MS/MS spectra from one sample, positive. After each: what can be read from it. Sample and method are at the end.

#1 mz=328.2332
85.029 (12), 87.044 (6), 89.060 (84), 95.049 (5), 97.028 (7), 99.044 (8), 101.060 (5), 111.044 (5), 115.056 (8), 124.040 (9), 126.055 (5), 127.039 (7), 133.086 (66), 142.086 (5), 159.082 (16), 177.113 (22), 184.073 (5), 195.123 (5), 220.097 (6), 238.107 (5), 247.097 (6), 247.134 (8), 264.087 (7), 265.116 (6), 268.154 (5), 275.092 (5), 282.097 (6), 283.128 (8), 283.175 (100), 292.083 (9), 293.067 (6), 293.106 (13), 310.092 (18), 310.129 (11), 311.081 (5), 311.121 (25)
C14H34NO7+; most likely C14H30O7 as [M+NH4]+. No structure assigned. Likely class: Organooxygen compounds. Observed at 0.8 min.
Assigned peaks: 85.029 C4H5O2+ | 87.044 C4H7O2+ | 89.060 C4H9O2+ | 95.049 C6H7O+ | 97.028 C5H5O2+ | 99.044 C5H7O2+ | 101.060 C5H9O2+ | 111.044 C6H7O2+ | 127.039 C6H7O3+ | 133.086 C6H13O3+ | 177.113 C8H17O4+ | 195.123 C8H19O5+ | 283.175 C12H27O7+ (C2H7N lost)

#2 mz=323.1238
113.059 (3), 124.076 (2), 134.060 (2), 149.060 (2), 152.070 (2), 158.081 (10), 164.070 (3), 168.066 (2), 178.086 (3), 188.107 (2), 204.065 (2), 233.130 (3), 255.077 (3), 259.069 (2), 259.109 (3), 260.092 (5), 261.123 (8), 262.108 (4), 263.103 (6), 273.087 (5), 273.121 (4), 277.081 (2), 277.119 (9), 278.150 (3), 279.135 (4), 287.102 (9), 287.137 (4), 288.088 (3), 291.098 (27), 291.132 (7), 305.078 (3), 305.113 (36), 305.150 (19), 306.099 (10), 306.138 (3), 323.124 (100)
Composition C15H19N2O6+; not identified further. Observed at 0.8 min.
Assigned peaks: 113.059 C6H9O2+ | 124.076 C7H10NO+ | 134.060 C8H8NO+ | 149.060 C9H9O2+ | 152.070 C8H10NO2+ | 158.081 C7H12NO3+ | 164.070 C9H10NO2+ | 168.066 C8H10NO3+ | 178.086 C10H12NO2+ | 188.107 C12H14NO+ | 204.065 C11H10NO3+ | 233.130 C13H17N2O2+ (C2H2O4 lost) | 255.077 C14H11N2O3+ (CH8O3 lost) | 259.109 C14H15N2O3+ (CH2O2 + H2O lost) | 260.092 C14H14NO4+ (CH5NO2 lost) | 261.123 C14H17N2O3+ (CH2O3 lost) | 262.108 C14H16NO4+ (CH3NO2 lost) | 263.103 C13H15N2O4+ (C2H4O2 lost) | 273.087 C14H13N2O4+ (CH6O2 lost) | 277.081 C13H13N2O5+ (C2H6O lost) | 277.119 C14H17N2O4+ (CH2O2 lost) | 279.135 C14H19N2O4+ (CO2 lost) | 287.102 C15H15N2O4+ (2 H2O lost) | 291.098 C14H15N2O5+ (CH4O lost) | 305.113 C15H17N2O5+ (H2O lost) | 323.124 precursor

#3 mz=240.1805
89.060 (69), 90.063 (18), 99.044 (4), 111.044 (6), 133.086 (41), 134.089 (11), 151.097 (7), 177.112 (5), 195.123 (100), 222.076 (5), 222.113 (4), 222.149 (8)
C10H26NO5+; most likely C10H22O5 as [M+NH4]+. No structure assigned. Likely class: Organooxygen compounds. Observed at 1.2 min.
Assigned peaks: 89.060 C4H9O2+ | 99.044 C5H7O2+ | 111.044 C6H7O2+ | 151.097 C6H15O4+ (C4H11NO lost) | 177.112 C8H17O4+ (C2H9NO lost) | 195.123 C8H19O5+ (C2H7N lost)
Possible structures for C10H22O5 [M+NH4]+ (probability): 0.43 3,6,9,12-Tetraoxatetradecan-1-ol, CCOCCOCCOCCOCCO | 0.57 other

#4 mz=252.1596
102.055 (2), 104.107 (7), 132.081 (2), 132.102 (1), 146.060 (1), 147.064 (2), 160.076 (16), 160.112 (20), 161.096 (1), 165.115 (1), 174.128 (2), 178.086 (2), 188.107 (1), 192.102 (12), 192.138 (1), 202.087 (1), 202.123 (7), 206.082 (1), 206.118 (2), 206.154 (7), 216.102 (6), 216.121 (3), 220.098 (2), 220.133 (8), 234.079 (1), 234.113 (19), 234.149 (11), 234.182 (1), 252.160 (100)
C14H22NO3+; most likely C14H21NO3 as [M+H]+. No structure assigned. Observed at 0.7 min.
Assigned peaks: 102.055 C4H8NO2+ | 104.107 C5H14NO+ | 132.081 C9H10N+ | 132.102 C6H14NO2+ | 160.112 C11H14N+ (C3H8O3 lost) | 161.096 C11H13O+ (C3H9NO2 lost) | 174.128 C12H16N+ (C2H6O3 lost) | 178.086 C10H12NO2+ (C4H10O lost) | 188.107 C12H14NO+ (C2H8O2 lost) | 192.102 C11H14NO2+ (C3H8O lost) | 192.138 C12H18NO+ (C2H4O2 lost) | 202.123 C13H16NO+ (CH6O2 lost) | 206.118 C12H16NO2+ (C2H6O lost) | 206.154 C13H20NO+ (CH2O2 lost) | 220.133 C13H18NO2+ (CH4O lost) | 234.149 C14H20NO2+ (H2O lost) | 252.160 precursor

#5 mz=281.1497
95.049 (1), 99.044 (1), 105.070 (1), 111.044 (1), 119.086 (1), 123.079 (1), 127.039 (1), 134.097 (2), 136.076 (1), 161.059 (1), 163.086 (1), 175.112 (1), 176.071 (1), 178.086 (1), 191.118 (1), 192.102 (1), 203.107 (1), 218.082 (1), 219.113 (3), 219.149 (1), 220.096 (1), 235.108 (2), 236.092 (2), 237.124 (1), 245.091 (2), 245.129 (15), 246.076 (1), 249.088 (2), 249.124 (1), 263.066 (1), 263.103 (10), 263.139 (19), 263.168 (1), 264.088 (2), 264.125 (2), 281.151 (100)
Composition C14H21N2O4+; not identified further. Observed at 1.5 min.
Assigned peaks: 95.049 C6H7O+ | 99.044 C5H7O2+ | 105.070 C8H9+ | 111.044 C6H7O2+ | 119.086 C9H11+ | 127.039 C6H7O3+ | 134.097 C9H12N+ | 136.076 C8H10NO+ | 161.059 C10H9O2+ | 163.086 C9H11N2O+ | 175.112 C12H15O+ | 176.071 C10H10NO2+ | 178.086 C10H12NO2+ | 191.118 C11H15N2O+ (C3H6O3 lost) | 192.102 C11H14NO2+ (C3H7NO2 lost) | 203.107 C13H15O2+ (CH6N2O2 lost) | 218.082 C12H12NO3+ (C2H9NO lost) | 219.113 C12H15N2O2+ (C2H6O2 lost) | 219.149 C13H19N2O+ (CH2O3 lost) | 220.096 C12H14NO3+ (C2H7NO lost) | 235.108 C12H15N2O3+ (C2H6O lost) | 236.092 C12H14NO4+ (C2H7N lost) | 237.124 C12H17N2O3+ (C2H4O lost) | 245.129 C14H17N2O2+ (2 H2O lost) | 249.124 C13H17N2O3+ (CH4O lost) | 263.139 C14H19N2O3+ (H2O lost) | 281.151 precursor

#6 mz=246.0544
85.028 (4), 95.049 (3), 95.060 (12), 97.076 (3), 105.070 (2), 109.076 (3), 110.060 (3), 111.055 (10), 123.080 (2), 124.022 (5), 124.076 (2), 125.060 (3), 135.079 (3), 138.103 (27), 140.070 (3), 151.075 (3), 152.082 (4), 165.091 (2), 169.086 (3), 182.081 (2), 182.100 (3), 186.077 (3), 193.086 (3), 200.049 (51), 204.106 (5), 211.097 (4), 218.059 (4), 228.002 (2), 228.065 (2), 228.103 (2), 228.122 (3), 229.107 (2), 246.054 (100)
Tentative composition C8H12N3O4S+. Observed at 1.5 min.
Assigned peaks: 85.028 C4H5O2+ | 95.049 C6H7O+ | 95.060 C5H7N2+ | 97.076 C5H9N2+ | 109.076 C6H9N2+ | 110.060 C6H8NO+ | 111.055 C5H7N2O+ | 124.022 C6H6NS+ | 124.076 C7H10NO+ | 125.060 C7H9O2+ | 138.103 C7H12N3+ | 140.070 C7H10NO2+ | 152.082 C7H10N3O+ (CH2O3S lost) | 186.077 C8H12NO4+ (N2S lost) | 200.049 C7H10N3O2S+ (CH2O2 lost) | 218.059 C7H12N3O3S+ (CO lost) | 246.054 precursor

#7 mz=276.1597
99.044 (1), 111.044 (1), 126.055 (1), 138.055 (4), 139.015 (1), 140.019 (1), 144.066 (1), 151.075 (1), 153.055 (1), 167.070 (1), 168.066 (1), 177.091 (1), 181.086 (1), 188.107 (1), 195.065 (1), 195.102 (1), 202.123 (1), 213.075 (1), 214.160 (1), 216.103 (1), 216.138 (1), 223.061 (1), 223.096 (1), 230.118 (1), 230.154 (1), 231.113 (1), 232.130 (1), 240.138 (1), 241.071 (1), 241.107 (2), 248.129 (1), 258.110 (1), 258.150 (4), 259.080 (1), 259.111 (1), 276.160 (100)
Composition C16H22NO3+; not identified further. Observed at 0.7 min.
Assigned peaks: 99.044 C5H7O2+ | 111.044 C6H7O2+ | 126.055 C6H8NO2+ | 138.055 C7H8NO2+ | 144.066 C6H10NO3+ | 151.075 C9H11O2+ | 153.055 C8H9O3+ | 167.070 C9H11O3+ | 168.066 C8H10NO3+ | 177.091 C11H13O2+ (C5H9NO lost) | 181.086 C10H13O3+ (C6H9N lost) | 188.107 C12H14NO+ (C4H8O2 lost) | 195.102 C11H15O3+ (C5H7N lost) | 202.123 C13H16NO+ (C3H6O2 lost) | 214.160 C15H20N+ (CH2O3 lost) | 216.103 C13H14NO2+ (C3H8O lost) | 216.138 C14H18NO+ (C2H4O2 lost) | 230.118 C14H16NO2+ (C2H6O lost) | 230.154 C15H20NO+ (CH2O2 lost) | 240.138 C16H18NO+ (2 H2O lost) | 258.150 C16H20NO2+ (H2O lost) | 276.160 precursor

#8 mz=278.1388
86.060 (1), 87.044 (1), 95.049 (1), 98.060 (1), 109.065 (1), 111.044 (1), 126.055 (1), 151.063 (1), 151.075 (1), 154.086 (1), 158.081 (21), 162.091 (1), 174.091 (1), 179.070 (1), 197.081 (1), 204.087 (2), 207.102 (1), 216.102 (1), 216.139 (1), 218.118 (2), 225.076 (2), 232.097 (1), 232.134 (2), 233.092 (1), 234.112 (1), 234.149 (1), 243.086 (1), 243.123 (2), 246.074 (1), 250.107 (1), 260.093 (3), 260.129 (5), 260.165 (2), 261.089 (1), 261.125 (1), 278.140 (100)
Composition C15H20NO4+; not identified further. Observed at 1.3 min.
Assigned peaks: 86.060 C4H8NO+ | 87.044 C4H7O2+ | 95.049 C6H7O+ | 98.060 C5H8NO+ | 109.065 C7H9O+ | 111.044 C6H7O2+ | 126.055 C6H8NO2+ | 151.075 C9H11O2+ | 154.086 C8H12NO2+ | 158.081 C7H12NO3+ | 162.091 C10H12NO+ | 174.091 C11H12NO+ | 179.070 C10H11O3+ (C5H9NO lost) | 197.081 C10H13O4+ (C5H7N lost) | 207.102 C12H15O3+ (C3H5NO lost) | 216.102 C13H14NO2+ (C2H6O2 lost) | 216.139 C14H18NO+ (CH2O3 lost) | 218.118 C13H16NO2+ (C2H4O2 lost) | 232.097 C13H14NO3+ (C2H6O lost) | 232.134 C14H18NO2+ (CH2O2 lost) | 234.112 C13H16NO3+ (C2H4O lost) | 234.149 C14H20NO2+ (CO2 lost) | 250.107 C13H16NO4+ (C2H4 lost) | 260.129 C15H18NO3+ (H2O lost) | 278.140 precursor

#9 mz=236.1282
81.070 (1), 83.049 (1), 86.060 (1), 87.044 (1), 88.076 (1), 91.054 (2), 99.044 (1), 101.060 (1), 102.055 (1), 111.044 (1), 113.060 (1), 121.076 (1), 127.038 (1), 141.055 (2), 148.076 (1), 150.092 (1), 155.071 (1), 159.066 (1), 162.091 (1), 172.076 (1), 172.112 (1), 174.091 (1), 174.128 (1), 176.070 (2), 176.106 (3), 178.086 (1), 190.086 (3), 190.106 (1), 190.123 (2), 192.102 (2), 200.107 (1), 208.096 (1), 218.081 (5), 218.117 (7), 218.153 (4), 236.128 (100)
Composition C13H18NO3+; not identified further. Observed at 1.3 min.
Assigned peaks: 81.070 C6H9+ | 83.049 C5H7O+ | 86.060 C4H8NO+ | 87.044 C4H7O2+ | 88.076 C4H10NO+ | 91.054 C7H7+ | 99.044 C5H7O2+ | 101.060 C5H9O2+ | 102.055 C4H8NO2+ | 111.044 C6H7O2+ | 113.060 C6H9O2+ | 127.038 C6H7O3+ | 141.055 C7H9O3+ (C6H9N lost) | 148.076 C9H10NO+ (C4H8O2 lost) | 150.092 C9H12NO+ (C4H6O2 lost) | 155.071 C8H11O3+ (C5H7N lost) | 162.091 C10H12NO+ (C3H6O2 lost) | 172.076 C11H10NO+ (C2H8O2 lost) | 172.112 C12H14N+ (CH2O2 + H2O lost) | 174.091 C11H12NO+ (C2H6O2 lost) | 174.128 C12H16N+ (CH2O3 lost) | 176.070 C10H10NO2+ (C3H8O lost) | 176.106 C11H14NO+ (C2H4O2 lost) | 178.086 C10H12NO2+ (C3H6O lost) | 190.086 C11H12NO2+ (C2H6O lost) | 190.123 C12H16NO+ (CH2O2 lost) | 192.102 C11H14NO2+ (C2H4O lost) | 200.107 C13H14NO+ (2 H2O lost) | 208.096 C11H14NO3+ (C2H4 lost) | 218.117 C13H16NO2+ (H2O lost) | 236.128 precursor

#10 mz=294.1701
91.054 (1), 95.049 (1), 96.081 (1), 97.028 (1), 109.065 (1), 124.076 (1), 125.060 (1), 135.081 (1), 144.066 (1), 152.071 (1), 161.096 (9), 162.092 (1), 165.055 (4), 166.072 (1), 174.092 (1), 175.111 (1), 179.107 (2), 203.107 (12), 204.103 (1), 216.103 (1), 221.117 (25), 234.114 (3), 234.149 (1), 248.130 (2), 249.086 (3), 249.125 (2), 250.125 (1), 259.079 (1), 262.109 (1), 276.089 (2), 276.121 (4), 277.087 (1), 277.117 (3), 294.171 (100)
Composition C16H24NO4+; not identified further. Observed at 1.4 min.
Assigned peaks: 91.054 C7H7+ | 95.049 C6H7O+ | 96.081 C6H10N+ | 97.028 C5H5O2+ | 109.065 C7H9O+ | 124.076 C7H10NO+ | 125.060 C7H9O2+ | 135.081 C9H11O+ | 144.066 C6H10NO3+ | 152.071 C8H10NO2+ | 161.096 C11H13O+ | 162.092 C10H12NO+ | 165.055 C9H9O3+ | 174.092 C11H12NO+ | 175.111 C12H15O+ | 179.107 C11H15O2+ | 203.107 C13H15O2+ (C3H9NO2 lost) | 204.103 C12H14NO2+ (C4H10O2 lost) | 216.103 C13H14NO2+ (C3H10O2 lost) | 221.117 C13H17O3+ (C3H7NO lost) | 234.149 C14H20NO2+ (C2H4O2 lost) | 294.171 precursor

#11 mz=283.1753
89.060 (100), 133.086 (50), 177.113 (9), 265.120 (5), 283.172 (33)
Level 2: Hexaethylene glycol | C12H26O7 | [M+H]+ | OCCOCCOCCOCCOCCOCCO. Compound class: Organooxygen compounds. Observed at 0.8 min.
Assigned peaks: 89.060 C4H9O2+ | 133.086 C6H13O3+ | 177.113 C8H17O4+ | 283.172 precursor

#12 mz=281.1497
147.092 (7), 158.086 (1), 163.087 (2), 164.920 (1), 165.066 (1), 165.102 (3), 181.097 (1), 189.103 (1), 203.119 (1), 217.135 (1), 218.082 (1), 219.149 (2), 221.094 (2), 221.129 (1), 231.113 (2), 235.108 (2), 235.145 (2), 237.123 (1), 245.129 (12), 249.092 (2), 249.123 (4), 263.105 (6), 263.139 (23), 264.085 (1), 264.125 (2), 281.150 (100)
Composition C14H21N2O4+; not identified further. Observed at 0.7 min.
Assigned peaks: 147.092 C9H11N2+ | 163.087 C9H11N2O+ | 165.066 C8H9N2O2+ | 165.102 C9H13N2O+ | 181.097 C9H13N2O2+ | 218.082 C12H12NO3+ (C2H9NO lost) | 219.149 C13H19N2O+ (CH2O3 lost) | 221.129 C12H17N2O2+ (C2H4O2 lost) | 231.113 C13H15N2O2+ (CH6O2 lost) | 235.108 C12H15N2O3+ (C2H6O lost) | 235.145 C13H19N2O2+ (CH2O2 lost) | 237.123 C12H17N2O3+ (C2H4O lost) | 245.129 C14H17N2O2+ (2 H2O lost) | 249.123 C13H17N2O3+ (CH4O lost) | 263.139 C14H19N2O3+ (H2O lost) | 281.150 precursor

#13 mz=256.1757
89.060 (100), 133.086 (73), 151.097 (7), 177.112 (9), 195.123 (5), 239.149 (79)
Best structure, with high confidence: pentaethylene glycol, OCCOCCOCCOCCOCCO (C10H22O6, [M+NH4]+). Likely class: Organooxygen compounds. Observed at 0.7 min.
Assigned peaks: 89.060 C4H9O2+ | 133.086 C6H13O3+ | 151.097 C6H15O4+ | 177.112 C8H17O4+ (C2H9NO2 lost) | 195.123 C8H19O5+ (C2H7NO lost) | 239.149 C10H23O6+ (NH3 lost)
Possible structures for C10H22O6 [M+NH4]+ (probability): 0.91 pentaethylene glycol, OCCOCCOCCOCCOCCO | 0.09 other

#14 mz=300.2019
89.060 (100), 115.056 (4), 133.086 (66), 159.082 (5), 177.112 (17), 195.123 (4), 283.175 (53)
Best structure, with high confidence: Hexaethylene glycol, OCCOCCOCCOCCOCCOCCO (C12H26O7, [M+NH4]+). Likely class: Organooxygen compounds. Observed at 0.7 min.
Assigned peaks: 89.060 C4H9O2+ | 133.086 C6H13O3+ | 195.123 C8H19O5+ | 283.175 C12H27O7+ (NH3 lost)
Possible structures for C12H26O7 [M+NH4]+ (probability): 0.95 Hexaethylene glycol, OCCOCCOCCOCCOCCOCCO | 0.05 other

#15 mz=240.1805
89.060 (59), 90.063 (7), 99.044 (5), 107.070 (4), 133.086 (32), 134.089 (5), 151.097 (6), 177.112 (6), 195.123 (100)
C10H26NO5+; most likely C10H22O5 as [M+NH4]+. No structure assigned. Likely class: Organooxygen compounds. Observed at 1.6 min.
Assigned peaks: 89.060 C4H9O2+ | 99.044 C5H7O2+ | 107.070 C4H11O3+ | 151.097 C6H15O4+ (C4H11NO lost) | 177.112 C8H17O4+ (C2H9NO lost) | 195.123 C8H19O5+ (C2H7N lost)
Possible structures for C10H22O5 [M+NH4]+ (probability): 0.43 3,6,9,12-Tetraoxatetradecan-1-ol, CCOCCOCCOCCOCCO | 0.57 other

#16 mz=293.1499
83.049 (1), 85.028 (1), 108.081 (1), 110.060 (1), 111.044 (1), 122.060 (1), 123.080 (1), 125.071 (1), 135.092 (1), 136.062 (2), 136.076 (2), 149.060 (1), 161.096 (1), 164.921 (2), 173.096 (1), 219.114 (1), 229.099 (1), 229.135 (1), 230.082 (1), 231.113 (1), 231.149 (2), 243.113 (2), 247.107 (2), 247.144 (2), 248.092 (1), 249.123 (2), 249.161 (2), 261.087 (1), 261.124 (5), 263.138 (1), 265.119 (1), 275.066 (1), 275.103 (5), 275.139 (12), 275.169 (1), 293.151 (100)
Composition C15H21N2O4+; not identified further. Observed at 0.8 min.
Assigned peaks: 83.049 C5H7O+ | 85.028 C4H5O2+ | 108.081 C7H10N+ | 110.060 C6H8NO+ | 111.044 C6H7O2+ | 122.060 C7H8NO+ | 123.080 C8H11O+ | 125.071 C6H9N2O+ | 135.092 C8H11N2+ | 136.076 C8H10NO+ | 149.060 C9H9O2+ | 161.096 C11H13O+ | 173.096 C12H13O+ | 230.082 C13H12NO3+ (C2H9NO lost) | 231.113 C13H15N2O2+ (C2H6O2 lost) | 231.149 C14H19N2O+ (CH2O3 lost) | 243.113 C14H15N2O2+ (CH6O2 lost) | 247.107 C13H15N2O3+ (C2H6O lost) | 247.144 C14H19N2O2+ (CH2O2 lost) | 248.092 C13H14NO4+ (C2H7N lost) | 249.123 C13H17N2O3+ (C2H4O lost) | 249.161 C14H21N2O2+ (CO2 lost) | 261.124 C14H17N2O3+ (CH4O lost) | 263.138 C14H19N2O3+ (CH2O lost) | 265.119 C13H17N2O4+ (C2H4 lost) | 275.139 C15H19N2O3+ (H2O lost) | 293.151 precursor

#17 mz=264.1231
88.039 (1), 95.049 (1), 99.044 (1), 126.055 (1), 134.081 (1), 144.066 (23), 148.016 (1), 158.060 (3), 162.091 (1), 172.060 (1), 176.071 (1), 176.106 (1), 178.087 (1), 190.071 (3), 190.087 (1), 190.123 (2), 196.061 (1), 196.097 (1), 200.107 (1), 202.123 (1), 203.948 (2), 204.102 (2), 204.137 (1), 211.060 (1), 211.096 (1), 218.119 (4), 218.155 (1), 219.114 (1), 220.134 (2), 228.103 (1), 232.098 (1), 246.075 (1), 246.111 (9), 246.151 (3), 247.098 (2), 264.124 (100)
Composition C14H18NO4+; not identified further. Observed at 1.0 min.
Assigned peaks: 88.039 C3H6NO2+ | 95.049 C6H7O+ | 99.044 C5H7O2+ | 126.055 C6H8NO2+ | 134.081 C5H12NO3+ | 144.066 C6H10NO3+ | 158.060 C10H8NO+ | 162.091 C10H12NO+ | 172.060 C7H10NO4+ (C7H8 lost) | 176.071 C10H10NO2+ (C4H8O2 lost) | 176.106 C11H14NO+ (C3H4O3 lost) | 178.087 C10H12NO2+ (C4H6O2 lost) | 190.087 C11H12NO2+ (C3H6O2 lost) | 190.123 C12H16NO+ (C2H2O3 lost) | 196.061 C9H10NO4+ (C5H8 lost) | 196.097 C10H14NO3+ (C4H4O lost) | 200.107 C13H14NO+ (CH2O2 + H2O lost) | 202.123 C13H16NO+ (CH2O3 lost) | 204.102 C12H14NO2+ (C2H4O2 lost) | 211.096 C11H15O4+ (C3H3N lost) | 218.119 C13H16NO2+ (CH2O2 lost) | 220.134 C13H18NO2+ (CO2 lost) | 264.124 precursor

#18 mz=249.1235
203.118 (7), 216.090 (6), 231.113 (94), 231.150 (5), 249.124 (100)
Composition C13H17N2O3+; not identified further. Observed at 0.7 min.
Assigned peaks: 203.118 C12H15N2O+ (CH2O2 lost) | 231.113 C13H15N2O2+ (H2O lost) | 249.124 precursor

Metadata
Source given for the study: Ocean Environmental Samples
Instrument: Q Exactive
Run details: method: Q Exactive LC-MS
Study: 220420 PlumesBlooms EnvMetabOrbi
Keywords: Ocean
